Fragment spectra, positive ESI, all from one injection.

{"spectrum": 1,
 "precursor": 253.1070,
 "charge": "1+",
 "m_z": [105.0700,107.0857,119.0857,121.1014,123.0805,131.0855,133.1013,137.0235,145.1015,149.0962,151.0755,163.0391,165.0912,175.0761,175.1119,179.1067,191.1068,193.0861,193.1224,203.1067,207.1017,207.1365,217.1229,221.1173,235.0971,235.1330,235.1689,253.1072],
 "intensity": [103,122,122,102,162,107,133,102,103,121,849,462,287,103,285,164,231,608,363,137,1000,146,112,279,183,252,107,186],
 "label": ["C8H9+","C8H11+","C9H11+","C9H13+","C8H11O+","C10H11+","C10H13+","C7H5O3+","C11H13+","C10H13O+","C9H11O2+","C9H7O3+ (C4H10O2 lost)","C10H13O2+ (C3H4O3 lost)","C11H11O2+ (C2H6O3 lost)","C12H15O+ (CH2O4 lost)","C11H15O2+ (C2H2O3 lost)","C12H15O2+ (CH2O3 lost)","C11H13O3+ (C2H4O2 lost)","","","C12H15O3+ (CH2O2 lost)","","","","C13H15O4+ (H2O lost)","","","C13H17O5+ precursor"]}
The ion is C13H17O5+. RT = 6.8 min

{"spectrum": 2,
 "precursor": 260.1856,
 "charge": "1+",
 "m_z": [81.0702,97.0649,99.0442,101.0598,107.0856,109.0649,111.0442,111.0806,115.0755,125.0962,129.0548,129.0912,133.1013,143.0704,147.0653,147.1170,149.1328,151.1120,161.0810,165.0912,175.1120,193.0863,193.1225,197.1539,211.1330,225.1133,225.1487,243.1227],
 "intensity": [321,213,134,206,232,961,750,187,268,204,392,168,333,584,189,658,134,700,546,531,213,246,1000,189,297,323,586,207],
 "label": ["C6H9+","C6H9O+","C5H7O2+","C5H9O2+","C8H11+","C7H9O+","C6H7O2+","C7H11O+","C6H11O2+","C8H13O+","C6H9O3+","C7H13O2+","C10H13+","C7H11O3+","C6H11O4+","C11H15+","C11H17+","C10H15O+","C7H13O4+ (C6H13N lost)","C10H13O2+ (C3H13NO2 lost)","C12H15O+ (CH11NO3 lost)","","C12H17O2+ (CH9NO2 lost)","C12H21O2+ (CH5NO2 lost)","C12H19O3+ (CH7NO lost)","","C13H21O3+ (H2O + NH3 lost)",""]}
C13H26NO4+; most likely C13H22O4 as [M+NH4]+. No structure assigned. RT = 6.8 min

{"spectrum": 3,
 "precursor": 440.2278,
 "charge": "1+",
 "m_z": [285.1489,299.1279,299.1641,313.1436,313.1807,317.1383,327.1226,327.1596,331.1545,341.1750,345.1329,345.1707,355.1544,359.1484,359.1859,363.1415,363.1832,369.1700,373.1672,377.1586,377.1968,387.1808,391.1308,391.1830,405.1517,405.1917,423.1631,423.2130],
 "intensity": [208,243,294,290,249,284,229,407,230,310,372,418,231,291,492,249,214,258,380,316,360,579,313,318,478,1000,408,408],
 "label": ["","","C19H23O3+","C19H21O4+","C20H25O3+","","C19H19O5+","C20H23O4+","C19H23O5+","C21H25O4+ (CH9NO4 lost)","C19H21O6+ (C3H13NO2 lost)","C20H25O5+ (C2H9NO3 lost)","C21H23O5+ (CH11NO3 lost)","C20H23O6+ (C2H11NO2 lost)","C21H27O5+ (CH7NO3 lost)","","","C22H25O5+ (H9NO3 lost)","","","C21H29O6+ (CH5NO2 lost)","C22H27O6+ (2 H2O + NH3 lost)","","","","C22H29O7+ (H2O + NH3 lost)","",""]}
C22H34NO8+; most likely C22H30O8 as [M+NH4]+. No structure assigned. RT = 6.8 min

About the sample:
Source given for the study: Ocean Environmental Samples
Instrument: Q Exactive
Method: Q Exactive LC-MS
Title: 220420 PlumesBlooms EnvMetabOrbi
Accession: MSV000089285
